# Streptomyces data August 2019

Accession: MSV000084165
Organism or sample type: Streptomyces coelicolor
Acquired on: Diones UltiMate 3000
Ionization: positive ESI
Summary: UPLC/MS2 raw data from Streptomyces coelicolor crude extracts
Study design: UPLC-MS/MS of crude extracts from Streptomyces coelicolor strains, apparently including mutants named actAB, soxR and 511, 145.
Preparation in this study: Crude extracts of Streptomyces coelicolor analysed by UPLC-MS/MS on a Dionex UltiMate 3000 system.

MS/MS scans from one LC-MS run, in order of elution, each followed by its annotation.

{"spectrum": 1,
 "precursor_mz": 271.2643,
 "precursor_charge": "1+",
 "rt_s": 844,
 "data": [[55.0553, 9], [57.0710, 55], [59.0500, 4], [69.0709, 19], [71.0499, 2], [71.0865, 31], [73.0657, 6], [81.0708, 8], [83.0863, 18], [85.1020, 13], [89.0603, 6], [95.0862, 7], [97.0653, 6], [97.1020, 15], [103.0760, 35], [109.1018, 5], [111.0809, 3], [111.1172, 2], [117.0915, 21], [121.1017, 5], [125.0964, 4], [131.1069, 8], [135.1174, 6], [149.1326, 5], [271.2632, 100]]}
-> Ion C17H35O2+, likely [M+H]+ of C17H34O2; structure open. Likely class: Fatty Acyls. Confidence 0.99.
Peaks: 271.2632 C17H35O2+ precursor; 149.1326 C11H17+; 135.1174 C10H15+; 131.1069 C7H15O2+; 125.0964 C8H13O+; 121.1017 C9H13+; 117.0915 C6H13O2+; 111.1172 C8H15+; 111.0809 C7H11O+; 109.1018 C8H13+; 103.0760 C5H11O2+; 97.1020 C7H13+; 97.0653 C6H9O+; 95.0862 C7H11+; 85.1020 C6H13+; 83.0863 C6H11+; 81.0708 C6H9+; 73.0657 C4H9O+; 71.0865 C5H11+; 71.0499 C4H7O+; 69.0709 C5H9+; 59.0500 C3H7O+; 57.0710 C4H9+; 55.0553 C4H7+
Structure candidates for C17H34O2 [M+H]+, most likely first: 38% Methyl hexadecanoate, CCCCCCCCCCCCCCCC(=O)OC; 62% other

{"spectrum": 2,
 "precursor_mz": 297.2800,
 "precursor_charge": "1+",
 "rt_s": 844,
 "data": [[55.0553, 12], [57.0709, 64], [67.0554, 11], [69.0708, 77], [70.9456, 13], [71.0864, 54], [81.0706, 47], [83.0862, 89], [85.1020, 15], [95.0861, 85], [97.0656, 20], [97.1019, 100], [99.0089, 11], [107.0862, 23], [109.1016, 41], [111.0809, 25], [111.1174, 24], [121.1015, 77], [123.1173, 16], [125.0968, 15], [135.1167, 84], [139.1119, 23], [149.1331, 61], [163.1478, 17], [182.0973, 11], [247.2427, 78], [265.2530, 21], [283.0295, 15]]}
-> The ion is C19H37O2+. Likely class: Fatty Acyls. Confidence 1.00.
Peaks: 247.2427 C18H31+ loss of CH6O2; 149.1331 C11H17+; 139.1119 C9H15O+; 135.1167 C10H15+; 125.0968 C8H13O+; 123.1173 C9H15+; 121.1015 C9H13+; 111.1174 C8H15+; 111.0809 C7H11O+; 109.1016 C8H13+; 107.0862 C8H11+; 97.1019 C7H13+; 97.0656 C6H9O+; 95.0861 C7H11+; 85.1020 C6H13+; 83.0862 C6H11+; 81.0706 C6H9+; 71.0864 C5H11+; 69.0708 C5H9+; 67.0554 C5H7+; 57.0709 C4H9+; 55.0553 C4H7+

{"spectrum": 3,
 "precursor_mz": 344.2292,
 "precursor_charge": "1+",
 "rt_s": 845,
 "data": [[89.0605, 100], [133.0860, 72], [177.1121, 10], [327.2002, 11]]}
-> C14H30O8, seen as [M+NH4]+; assigned to heptaethylene glycol, OCCOCCOCCOCCOCCOCCOCCO. Likely class: Organooxygen compounds. Confidence 0.95.
Peaks: 133.0860 C6H13O3+ (*CCOCCOCCO); 89.0605 C4H9O2+ (*CCOCCO)
Structure candidates for C14H30O8 [M+NH4]+, most likely first: 95% heptaethylene glycol, OCCOCCOCCOCCOCCOCCOCCO; 5% other

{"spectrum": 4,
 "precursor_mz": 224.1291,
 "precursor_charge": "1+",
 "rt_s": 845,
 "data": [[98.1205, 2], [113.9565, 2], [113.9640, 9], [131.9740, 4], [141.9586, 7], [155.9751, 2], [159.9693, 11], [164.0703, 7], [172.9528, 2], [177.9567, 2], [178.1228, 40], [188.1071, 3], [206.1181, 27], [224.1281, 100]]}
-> The ion is C12H18NO3+. Confidence 1.00.
Peaks: 224.1281 C12H18NO3+ precursor; 206.1181 C12H16NO2+ loss of H2O; 188.1071 C12H14NO+ loss of 2 H2O; 178.1228 C11H16NO+ loss of CH2O2

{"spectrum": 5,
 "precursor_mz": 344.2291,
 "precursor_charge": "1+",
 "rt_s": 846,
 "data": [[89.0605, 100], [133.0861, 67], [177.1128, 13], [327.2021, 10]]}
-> C14H30O8, seen as [M+NH4]+; assigned to heptaethylene glycol, OCCOCCOCCOCCOCCOCCOCCO. Likely class: Organooxygen compounds. Confidence 0.96.
Peaks: 327.2021 C14H31O8+ loss of NH3; 177.1128 C8H17O4+ (*CCOCCOCCOCCO); 133.0861 C6H13O3+ (*CCOCCOCCO); 89.0605 C4H9O2+ (*CCOCCO)
Structure candidates for C14H30O8 [M+NH4]+, most likely first: 96% heptaethylene glycol, OCCOCCOCCOCCOCCOCCOCCO; 4% other

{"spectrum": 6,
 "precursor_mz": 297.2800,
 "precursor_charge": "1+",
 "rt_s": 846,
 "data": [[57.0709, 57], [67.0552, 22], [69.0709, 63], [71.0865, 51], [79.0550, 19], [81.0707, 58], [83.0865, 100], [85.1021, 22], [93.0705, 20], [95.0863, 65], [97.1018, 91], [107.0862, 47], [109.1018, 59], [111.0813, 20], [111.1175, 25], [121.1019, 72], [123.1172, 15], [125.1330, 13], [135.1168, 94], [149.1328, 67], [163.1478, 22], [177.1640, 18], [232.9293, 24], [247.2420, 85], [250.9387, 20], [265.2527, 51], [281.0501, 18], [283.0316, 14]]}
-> The ion is C19H37O2+. Likely class: Fatty Acyls. Confidence 1.00.
Peaks: 149.1328 C11H17+; 135.1168 C10H15+; 125.1330 C9H17+; 123.1172 C9H15+; 121.1019 C9H13+; 111.1175 C8H15+; 111.0813 C7H11O+; 109.1018 C8H13+; 107.0862 C8H11+; 97.1018 C7H13+; 95.0863 C7H11+; 93.0705 C7H9+; 85.1021 C6H13+; 83.0865 C6H11+; 81.0707 C6H9+; 79.0550 C6H7+; 71.0865 C5H11+; 69.0709 C5H9+; 67.0552 C5H7+; 57.0709 C4H9+

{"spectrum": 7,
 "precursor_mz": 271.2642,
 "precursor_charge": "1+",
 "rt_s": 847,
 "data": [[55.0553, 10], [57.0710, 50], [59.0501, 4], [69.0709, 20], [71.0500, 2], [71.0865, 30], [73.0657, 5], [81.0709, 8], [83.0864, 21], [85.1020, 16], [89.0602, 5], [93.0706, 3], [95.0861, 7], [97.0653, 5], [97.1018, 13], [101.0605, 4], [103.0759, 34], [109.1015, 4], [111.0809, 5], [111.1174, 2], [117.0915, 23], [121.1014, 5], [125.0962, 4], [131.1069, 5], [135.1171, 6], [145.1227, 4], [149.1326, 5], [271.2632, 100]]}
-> Ion C17H35O2+, likely [M+H]+ of C17H34O2; structure open. Likely class: Fatty Acyls. Confidence 0.99.
Peaks: 271.2632 C17H35O2+ precursor; 149.1326 C11H17+; 145.1227 C8H17O2+; 135.1171 C10H15+; 131.1069 C7H15O2+; 125.0962 C8H13O+; 121.1014 C9H13+; 117.0915 C6H13O2+; 111.1174 C8H15+; 111.0809 C7H11O+; 109.1015 C8H13+; 103.0759 C5H11O2+; 101.0605 C5H9O2+; 97.1018 C7H13+; 97.0653 C6H9O+; 95.0861 C7H11+; 93.0706 C7H9+; 85.1020 C6H13+; 83.0864 C6H11+; 81.0709 C6H9+; 73.0657 C4H9O+; 71.0865 C5H11+; 71.0500 C4H7O+; 69.0709 C5H9+; 59.0501 C3H7O+; 57.0710 C4H9+; 55.0553 C4H7+
Structure candidates for C17H34O2 [M+H]+, most likely first: 38% Methyl hexadecanoate, CCCCCCCCCCCCCCCC(=O)OC; 62% other

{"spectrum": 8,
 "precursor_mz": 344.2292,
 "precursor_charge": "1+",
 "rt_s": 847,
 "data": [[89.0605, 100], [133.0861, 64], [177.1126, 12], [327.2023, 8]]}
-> C14H30O8, seen as [M+NH4]+; assigned to heptaethylene glycol, OCCOCCOCCOCCOCCOCCOCCO. Likely class: Organooxygen compounds. Confidence 0.95.
Peaks: 327.2023 C14H31O8+ loss of NH3; 177.1126 C8H17O4+ (*CCOCCOCCOCCO); 133.0861 C6H13O3+ (*CCOCCOCCO); 89.0605 C4H9O2+ (*CCOCCO)
Structure candidates for C14H30O8 [M+NH4]+, most likely first: 95% heptaethylene glycol, OCCOCCOCCOCCOCCOCCOCCO; 5% other

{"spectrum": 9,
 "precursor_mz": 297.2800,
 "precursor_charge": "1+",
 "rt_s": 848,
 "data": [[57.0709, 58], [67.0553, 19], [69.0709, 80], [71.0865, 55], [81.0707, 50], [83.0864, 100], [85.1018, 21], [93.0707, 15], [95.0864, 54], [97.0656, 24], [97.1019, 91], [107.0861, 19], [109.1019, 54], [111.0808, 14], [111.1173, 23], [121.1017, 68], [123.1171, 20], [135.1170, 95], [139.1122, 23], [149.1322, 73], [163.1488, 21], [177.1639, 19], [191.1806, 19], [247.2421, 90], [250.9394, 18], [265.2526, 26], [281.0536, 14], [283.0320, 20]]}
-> The ion is C19H37O2+. Likely class: Fatty Acyls. Confidence 1.00.
Peaks: 163.1488 C12H19+; 139.1122 C9H15O+; 135.1170 C10H15+; 123.1171 C9H15+; 121.1017 C9H13+; 111.1173 C8H15+; 111.0808 C7H11O+; 109.1019 C8H13+; 107.0861 C8H11+; 97.1019 C7H13+; 97.0656 C6H9O+; 95.0864 C7H11+; 93.0707 C7H9+; 85.1018 C6H13+; 83.0864 C6H11+; 81.0707 C6H9+; 71.0865 C5H11+; 69.0709 C5H9+; 67.0553 C5H7+; 57.0709 C4H9+

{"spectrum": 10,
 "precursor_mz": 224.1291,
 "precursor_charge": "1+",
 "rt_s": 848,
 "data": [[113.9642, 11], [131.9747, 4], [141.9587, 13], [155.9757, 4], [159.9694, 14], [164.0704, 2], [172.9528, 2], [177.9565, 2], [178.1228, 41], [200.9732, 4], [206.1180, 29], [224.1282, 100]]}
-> The ion is C12H18NO3+. Confidence 1.00.
Peaks: 224.1282 C12H18NO3+ precursor; 206.1180 C12H16NO2+ loss of H2O; 178.1228 C11H16NO+ loss of CH2O2

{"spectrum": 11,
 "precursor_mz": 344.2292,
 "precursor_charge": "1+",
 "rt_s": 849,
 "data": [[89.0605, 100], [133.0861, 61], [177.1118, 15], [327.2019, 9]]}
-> C14H30O8, seen as [M+NH4]+; assigned to heptaethylene glycol, OCCOCCOCCOCCOCCOCCOCCO. Likely class: Organooxygen compounds. Confidence 0.96.
Peaks: 133.0861 C6H13O3+ (*CCOCCOCCO); 89.0605 C4H9O2+ (*CCOCCO)
Structure candidates for C14H30O8 [M+NH4]+, most likely first: 96% heptaethylene glycol, OCCOCCOCCOCCOCCOCCOCCO; 4% other

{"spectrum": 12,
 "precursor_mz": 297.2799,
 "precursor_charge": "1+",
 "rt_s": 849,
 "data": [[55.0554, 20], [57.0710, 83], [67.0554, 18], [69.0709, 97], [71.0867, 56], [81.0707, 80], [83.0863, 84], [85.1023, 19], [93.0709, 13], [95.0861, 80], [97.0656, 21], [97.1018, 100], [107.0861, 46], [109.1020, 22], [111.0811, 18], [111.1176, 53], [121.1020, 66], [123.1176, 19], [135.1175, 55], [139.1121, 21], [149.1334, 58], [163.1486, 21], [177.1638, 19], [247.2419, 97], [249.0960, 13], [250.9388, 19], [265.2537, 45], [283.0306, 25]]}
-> The ion is C19H37O2+. Likely class: Fatty Acyls. Confidence 1.00.
Peaks: 265.2537 C18H33O+ loss of CH4O; 163.1486 C12H19+; 149.1334 C11H17+; 139.1121 C9H15O+; 135.1175 C10H15+; 123.1176 C9H15+; 121.1020 C9H13+; 111.1176 C8H15+; 111.0811 C7H11O+; 109.1020 C8H13+; 107.0861 C8H11+; 97.1018 C7H13+; 97.0656 C6H9O+; 95.0861 C7H11+; 93.0709 C7H9+; 85.1023 C6H13+; 83.0863 C6H11+; 81.0707 C6H9+; 71.0867 C5H11+; 69.0709 C5H9+; 67.0554 C5H7+; 57.0710 C4H9+; 55.0554 C4H7+

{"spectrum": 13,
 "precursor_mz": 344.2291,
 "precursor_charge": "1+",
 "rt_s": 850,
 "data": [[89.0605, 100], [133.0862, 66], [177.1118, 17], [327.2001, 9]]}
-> C14H30O8, seen as [M+NH4]+; assigned to heptaethylene glycol, OCCOCCOCCOCCOCCOCCOCCO. Likely class: Organooxygen compounds. Confidence 0.96.
Peaks: 133.0862 C6H13O3+ (*CCOCCOCCO); 89.0605 C4H9O2+ (*CCOCCO)
Structure candidates for C14H30O8 [M+NH4]+, most likely first: 96% heptaethylene glycol, OCCOCCOCCOCCOCCOCCOCCO; 4% other

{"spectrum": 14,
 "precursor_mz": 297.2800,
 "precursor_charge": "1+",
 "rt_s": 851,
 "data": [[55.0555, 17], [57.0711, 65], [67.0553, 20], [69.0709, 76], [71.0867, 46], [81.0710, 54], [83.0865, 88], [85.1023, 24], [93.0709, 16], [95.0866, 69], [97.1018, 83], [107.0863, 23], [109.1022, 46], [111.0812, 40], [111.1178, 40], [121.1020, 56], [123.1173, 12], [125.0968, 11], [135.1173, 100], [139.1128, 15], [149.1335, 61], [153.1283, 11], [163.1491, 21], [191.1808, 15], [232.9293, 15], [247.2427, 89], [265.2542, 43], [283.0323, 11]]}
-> The ion is C19H37O2+. Likely class: Fatty Acyls. Confidence 1.00.
Peaks: 265.2542 C18H33O+ loss of CH4O; 247.2427 C18H31+ loss of CH6O2; 163.1491 C12H19+; 153.1283 C10H17O+; 149.1335 C11H17+; 139.1128 C9H15O+; 135.1173 C10H15+; 125.0968 C8H13O+; 123.1173 C9H15+; 121.1020 C9H13+; 111.1178 C8H15+; 111.0812 C7H11O+; 109.1022 C8H13+; 107.0863 C8H11+; 97.1018 C7H13+; 95.0866 C7H11+; 93.0709 C7H9+; 85.1023 C6H13+; 83.0865 C6H11+; 81.0710 C6H9+; 71.0867 C5H11+; 69.0709 C5H9+; 67.0553 C5H7+; 57.0711 C4H9+; 55.0555 C4H7+

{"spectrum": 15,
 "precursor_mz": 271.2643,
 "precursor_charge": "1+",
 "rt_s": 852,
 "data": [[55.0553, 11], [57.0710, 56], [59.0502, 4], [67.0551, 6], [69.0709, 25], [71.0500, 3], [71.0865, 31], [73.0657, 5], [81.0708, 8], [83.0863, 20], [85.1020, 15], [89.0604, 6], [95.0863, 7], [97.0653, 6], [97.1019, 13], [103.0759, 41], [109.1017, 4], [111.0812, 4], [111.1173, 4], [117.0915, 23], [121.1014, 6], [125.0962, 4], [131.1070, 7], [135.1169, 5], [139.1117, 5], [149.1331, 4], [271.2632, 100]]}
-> Ion C17H35O2+, likely [M+H]+ of C17H34O2; structure open. Likely class: Fatty Acyls. Confidence 0.99.
Peaks: 271.2632 C17H35O2+ precursor; 149.1331 C11H17+; 139.1117 C9H15O+; 135.1169 C10H15+; 131.1070 C7H15O2+; 125.0962 C8H13O+; 121.1014 C9H13+; 117.0915 C6H13O2+; 111.1173 C8H15+; 111.0812 C7H11O+; 109.1017 C8H13+; 103.0759 C5H11O2+; 97.1019 C7H13+; 97.0653 C6H9O+; 95.0863 C7H11+; 85.1020 C6H13+; 83.0863 C6H11+; 81.0708 C6H9+; 73.0657 C4H9O+; 71.0865 C5H11+; 71.0500 C4H7O+; 69.0709 C5H9+; 67.0551 C5H7+; 59.0502 C3H7O+; 57.0710 C4H9+; 55.0553 C4H7+
Structure candidates for C17H34O2 [M+H]+, most likely first: 38% Methyl hexadecanoate, CCCCCCCCCCCCCCCC(=O)OC; 62% other

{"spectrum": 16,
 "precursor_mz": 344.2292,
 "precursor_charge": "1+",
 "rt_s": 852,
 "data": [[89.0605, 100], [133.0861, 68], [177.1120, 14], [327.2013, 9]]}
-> C14H30O8, seen as [M+NH4]+; assigned to heptaethylene glycol, OCCOCCOCCOCCOCCOCCOCCO. Likely class: Organooxygen compounds. Confidence 0.96.
Peaks: 133.0861 C6H13O3+ (*CCOCCOCCO); 89.0605 C4H9O2+ (*CCOCCO)
Structure candidates for C14H30O8 [M+NH4]+, most likely first: 96% heptaethylene glycol, OCCOCCOCCOCCOCCOCCOCCO; 4% other

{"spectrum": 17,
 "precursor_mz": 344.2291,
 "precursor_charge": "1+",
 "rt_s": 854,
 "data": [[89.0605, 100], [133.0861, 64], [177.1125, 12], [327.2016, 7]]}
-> C14H30O8, seen as [M+NH4]+; assigned to heptaethylene glycol, OCCOCCOCCOCCOCCOCCOCCO. Likely class: Organooxygen compounds. Confidence 0.95.
Peaks: 177.1125 C8H17O4+ (*CCOCCOCCOCCO); 133.0861 C6H13O3+ (*CCOCCOCCO); 89.0605 C4H9O2+ (*CCOCCO)
Structure candidates for C14H30O8 [M+NH4]+, most likely first: 95% heptaethylene glycol, OCCOCCOCCOCCOCCOCCOCCO; 5% other

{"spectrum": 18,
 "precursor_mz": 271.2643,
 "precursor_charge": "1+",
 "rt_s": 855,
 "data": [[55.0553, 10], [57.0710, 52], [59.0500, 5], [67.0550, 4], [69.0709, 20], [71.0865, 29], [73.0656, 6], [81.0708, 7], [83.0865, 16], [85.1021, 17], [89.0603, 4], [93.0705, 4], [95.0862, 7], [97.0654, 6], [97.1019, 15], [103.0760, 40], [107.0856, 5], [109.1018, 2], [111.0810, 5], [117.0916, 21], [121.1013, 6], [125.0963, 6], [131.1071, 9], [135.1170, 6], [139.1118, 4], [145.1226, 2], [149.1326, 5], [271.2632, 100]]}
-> Ion C17H35O2+, likely [M+H]+ of C17H34O2; structure open. Likely class: Fatty Acyls. Confidence 0.99.
Peaks: 271.2632 C17H35O2+ precursor; 149.1326 C11H17+; 145.1226 C8H17O2+; 139.1118 C9H15O+; 135.1170 C10H15+; 131.1071 C7H15O2+; 125.0963 C8H13O+; 121.1013 C9H13+; 117.0916 C6H13O2+; 111.0810 C7H11O+; 109.1018 C8H13+; 107.0856 C8H11+; 103.0760 C5H11O2+; 97.1019 C7H13+; 97.0654 C6H9O+; 95.0862 C7H11+; 93.0705 C7H9+; 85.1021 C6H13+; 83.0865 C6H11+; 81.0708 C6H9+; 73.0656 C4H9O+; 71.0865 C5H11+; 69.0709 C5H9+; 67.0550 C5H7+; 59.0500 C3H7O+; 57.0710 C4H9+; 55.0553 C4H7+
Structure candidates for C17H34O2 [M+H]+, most likely first: 38% Methyl hexadecanoate, CCCCCCCCCCCCCCCC(=O)OC; 62% other

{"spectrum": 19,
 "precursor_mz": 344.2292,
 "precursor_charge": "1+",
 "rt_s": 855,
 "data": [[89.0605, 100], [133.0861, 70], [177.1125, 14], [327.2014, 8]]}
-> C14H30O8, seen as [M+NH4]+; assigned to heptaethylene glycol, OCCOCCOCCOCCOCCOCCOCCO. Likely class: Organooxygen compounds. Confidence 0.95.
Peaks: 177.1125 C8H17O4+ (*CCOCCOCCOCCO); 133.0861 C6H13O3+ (*CCOCCOCCO); 89.0605 C4H9O2+ (*CCOCCO)
Structure candidates for C14H30O8 [M+NH4]+, most likely first: 95% heptaethylene glycol, OCCOCCOCCOCCOCCOCCOCCO; 5% other

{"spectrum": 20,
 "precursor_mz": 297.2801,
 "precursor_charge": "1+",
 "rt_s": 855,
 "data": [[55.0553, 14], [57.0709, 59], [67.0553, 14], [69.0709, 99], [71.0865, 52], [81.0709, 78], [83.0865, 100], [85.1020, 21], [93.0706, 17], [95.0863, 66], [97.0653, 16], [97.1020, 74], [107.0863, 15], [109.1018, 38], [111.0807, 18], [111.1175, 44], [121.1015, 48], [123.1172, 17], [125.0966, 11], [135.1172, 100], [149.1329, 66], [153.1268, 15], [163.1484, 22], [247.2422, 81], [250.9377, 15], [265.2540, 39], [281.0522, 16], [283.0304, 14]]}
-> The ion is C19H37O2+. Likely class: Fatty Acyls. Confidence 1.00.
Peaks: 265.2540 C18H33O+ loss of CH4O; 163.1484 C12H19+; 149.1329 C11H17+; 135.1172 C10H15+; 125.0966 C8H13O+; 123.1172 C9H15+; 121.1015 C9H13+; 111.1175 C8H15+; 111.0807 C7H11O+; 109.1018 C8H13+; 107.0863 C8H11+; 97.1020 C7H13+; 97.0653 C6H9O+; 95.0863 C7H11+; 93.0706 C7H9+; 85.1020 C6H13+; 83.0865 C6H11+; 81.0709 C6H9+; 71.0865 C5H11+; 69.0709 C5H9+; 67.0553 C5H7+; 57.0709 C4H9+; 55.0553 C4H7+

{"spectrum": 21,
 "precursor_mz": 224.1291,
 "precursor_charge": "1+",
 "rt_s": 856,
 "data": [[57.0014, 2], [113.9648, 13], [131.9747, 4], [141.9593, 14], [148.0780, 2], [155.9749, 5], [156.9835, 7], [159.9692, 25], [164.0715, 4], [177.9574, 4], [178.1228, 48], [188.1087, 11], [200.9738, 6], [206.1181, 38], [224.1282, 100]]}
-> The ion is C12H18NO3+. Confidence 1.00.
Peaks: 224.1282 C12H18NO3+ precursor; 206.1181 C12H16NO2+ loss of H2O; 188.1087 C12H14NO+ loss of 2 H2O; 178.1228 C11H16NO+ loss of CH2O2; 164.0715 C9H10NO2+ loss of C3H8O

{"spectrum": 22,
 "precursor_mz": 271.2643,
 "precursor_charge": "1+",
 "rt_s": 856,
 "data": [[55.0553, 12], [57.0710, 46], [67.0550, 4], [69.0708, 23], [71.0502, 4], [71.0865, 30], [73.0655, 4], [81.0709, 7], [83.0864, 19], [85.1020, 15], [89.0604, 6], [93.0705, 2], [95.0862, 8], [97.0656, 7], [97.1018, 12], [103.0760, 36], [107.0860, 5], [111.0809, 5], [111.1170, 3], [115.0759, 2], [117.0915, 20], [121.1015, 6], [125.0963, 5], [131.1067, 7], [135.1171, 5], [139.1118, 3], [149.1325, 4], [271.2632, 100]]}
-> Ion C17H35O2+, likely [M+H]+ of C17H34O2; structure open. Likely class: Fatty Acyls. Confidence 0.99.
Peaks: 271.2632 C17H35O2+ precursor; 149.1325 C11H17+; 139.1118 C9H15O+; 135.1171 C10H15+; 131.1067 C7H15O2+; 125.0963 C8H13O+; 121.1015 C9H13+; 117.0915 C6H13O2+; 115.0759 C6H11O2+; 111.1170 C8H15+; 111.0809 C7H11O+; 107.0860 C8H11+; 103.0760 C5H11O2+; 97.1018 C7H13+; 97.0656 C6H9O+; 95.0862 C7H11+; 93.0705 C7H9+; 85.1020 C6H13+; 83.0864 C6H11+; 81.0709 C6H9+; 73.0655 C4H9O+; 71.0865 C5H11+; 71.0502 C4H7O+; 69.0708 C5H9+; 67.0550 C5H7+; 57.0710 C4H9+; 55.0553 C4H7+
Structure candidates for C17H34O2 [M+H]+, most likely first: 38% Methyl hexadecanoate, CCCCCCCCCCCCCCCC(=O)OC; 62% other
